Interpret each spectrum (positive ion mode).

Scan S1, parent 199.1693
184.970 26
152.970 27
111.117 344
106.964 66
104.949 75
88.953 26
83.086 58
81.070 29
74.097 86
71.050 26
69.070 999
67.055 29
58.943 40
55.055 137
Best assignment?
Composition C12H23O2+; not identified further. Elutes at 7.0 min. CE 35.
Peaks:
55.055 = C4H7+
69.070 = C5H9+
83.086 = C6H11+
111.117 = C8H15+ loss of C4H8O2

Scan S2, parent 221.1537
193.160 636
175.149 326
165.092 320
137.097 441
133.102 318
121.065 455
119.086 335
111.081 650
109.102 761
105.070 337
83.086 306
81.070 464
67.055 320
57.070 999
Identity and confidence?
Composition C14H21O2+; not identified further. Elutes at 7.0 min. CE 35.
Peaks:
57.070 = C4H9+
67.055 = C5H7+
81.070 = C6H9+
83.086 = C6H11+
105.070 = C8H9+
109.102 = C8H13+
111.081 = C7H11O+
119.086 = C9H11+
121.065 = C8H9O+
133.102 = C10H13+ loss of C4H8O2
137.097 = C9H13O+ loss of C5H8O
165.092 = C10H13O2+ loss of C4H8
175.149 = C13H19+ loss of CH2O2
193.160 = C13H21O+ loss of CO

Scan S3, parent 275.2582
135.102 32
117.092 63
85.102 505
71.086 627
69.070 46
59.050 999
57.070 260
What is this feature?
C16H35O3+; most likely C16H34O3 as [M+H]+. No structure assigned. Elutes at 7.0 min. CE 35.
Structure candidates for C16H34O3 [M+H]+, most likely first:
1-(1-decoxypropan-2-yloxy)propan-2-ol, CCCCCCCCCCOCC(C)OCC(C)O, p=11%
CC(C)CCCC(C)CCOCC(C)OCC(C)O (in silico), p=8%
something else, p=81%
Peaks:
57.070 = C4H9+
59.050 = C3H7O+
69.070 = C5H9+
71.086 = C5H11+
85.102 = C6H13+
117.092 = C6H13O2+

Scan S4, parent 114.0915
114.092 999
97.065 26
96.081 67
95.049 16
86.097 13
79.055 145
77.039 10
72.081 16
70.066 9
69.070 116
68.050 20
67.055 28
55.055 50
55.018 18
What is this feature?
Composition C6H12NO+; not identified further. Elutes at 7.0 min. CE 35.
Peaks:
55.018 = C3H3O+ loss of C3H9N
55.055 = C4H7+ loss of C2H5NO
67.055 = C5H7+ loss of CH5NO
68.050 = C4H6N+ loss of C2H6O
69.070 = C5H9+ loss of CH3NO
70.066 = C4H8N+ loss of C2H4O
72.081 = C4H10N+ loss of C2H2O
79.055 = C6H7+ loss of H2O + NH3
86.097 = C5H12N+ loss of CO
96.081 = C6H10N+ loss of H2O
97.065 = C6H9O+ loss of NH3
114.092 = C6H12NO+ precursor

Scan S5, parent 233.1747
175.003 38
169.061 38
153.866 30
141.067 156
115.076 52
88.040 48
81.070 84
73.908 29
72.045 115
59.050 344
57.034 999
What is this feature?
Composition C12H25O4+; not identified further. Elutes at 7.1 min. CE 35.
Peaks:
57.034 = C3H5O+
59.050 = C3H7O+
81.070 = C6H9+
115.076 = C6H11O2+

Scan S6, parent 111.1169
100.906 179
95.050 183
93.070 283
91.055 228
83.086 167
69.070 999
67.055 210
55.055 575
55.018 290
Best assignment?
Composition C8H15+; not identified further. Elutes at 7.1 min. CE 35.
Peaks:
55.055 = C4H7+ loss of C4H8
67.055 = C5H7+ loss of C3H8
69.070 = C5H9+ loss of C3H6
83.086 = C6H11+ loss of C2H4

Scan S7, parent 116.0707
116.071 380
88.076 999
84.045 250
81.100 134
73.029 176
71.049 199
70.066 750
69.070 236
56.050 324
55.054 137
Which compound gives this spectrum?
Composition C5H10NO2+; not identified further. Elutes at 7.1 min. CE 35.
Peaks:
55.054 = C4H7+ loss of CH3NO2
56.050 = C3H6N+ loss of C2H4O2
70.066 = C4H8N+ loss of CH2O2
71.049 = C4H7O+ loss of CH3NO
73.029 = C3H5O2+ loss of C2H5N
84.045 = C4H6NO+ loss of CH4O
88.076 = C4H10NO+ loss of CO
116.071 = C5H10NO2+ precursor

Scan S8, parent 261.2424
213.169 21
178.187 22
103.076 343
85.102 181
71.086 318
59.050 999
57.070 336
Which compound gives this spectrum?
C15H33O3+; most likely C15H32O3 as [M+H]+. No structure assigned. Elutes at 7.1 min. CE 35.
Structure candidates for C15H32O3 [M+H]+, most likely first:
1-[2-(2-methoxyethoxy)ethoxy]decane, CCCCCCCCCCOCCOCCOC, p=45%
something else, p=55%
Peaks:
57.070 = C4H9+
59.050 = C3H7O+
71.086 = C5H11+
85.102 = C6H13+
103.076 = C5H11O2+

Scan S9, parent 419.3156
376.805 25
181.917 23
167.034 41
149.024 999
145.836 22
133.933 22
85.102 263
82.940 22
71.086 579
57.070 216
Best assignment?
C26H43O4+ fits the precursor and fragments; [M+H]+ of C26H42O4. Structure not assigned. Elutes at 7.1 min. CE 35.
Peaks:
57.070 = C4H9+
71.086 = C5H11+
85.102 = C6H13+
149.024 = C8H5O3+
167.034 = C8H7O4+

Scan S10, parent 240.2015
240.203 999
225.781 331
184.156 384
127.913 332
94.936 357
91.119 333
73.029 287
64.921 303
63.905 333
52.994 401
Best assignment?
No confident match or formula. Elutes at 7.1 min. CE 35.

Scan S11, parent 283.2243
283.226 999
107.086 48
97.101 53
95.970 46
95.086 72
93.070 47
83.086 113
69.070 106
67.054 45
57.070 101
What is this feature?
C15H32NaO3+; most likely C15H32O3 as [M+Na]+. No structure assigned. This ion alone may not settle the call. Elutes at 7.1 min. CE 35.
Peaks:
57.070 = C4H9+
67.054 = C5H7+
69.070 = C5H9+
83.086 = C6H11+
93.070 = C7H9+
95.086 = C7H11+
97.101 = C7H13+
107.086 = C8H11+
283.226 = C15H32NaO3+ precursor

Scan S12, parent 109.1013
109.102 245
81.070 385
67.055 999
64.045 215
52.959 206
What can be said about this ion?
Composition C8H13+; not identified further. Possibly formed in the source. Elutes at 7.1 min. CE 35.
Peaks:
67.055 = C5H7+ loss of C3H6
81.070 = C6H9+ loss of C2H4
109.102 = C8H13+ precursor

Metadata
Sample origin: Vibrio cholerae
MS platform: Thermo Fusion Orbitrap
Run details: strain: N16961 background; method: rp pos; material: bacterial cells; genotype: wild type; sample source: Bacterial origin
Data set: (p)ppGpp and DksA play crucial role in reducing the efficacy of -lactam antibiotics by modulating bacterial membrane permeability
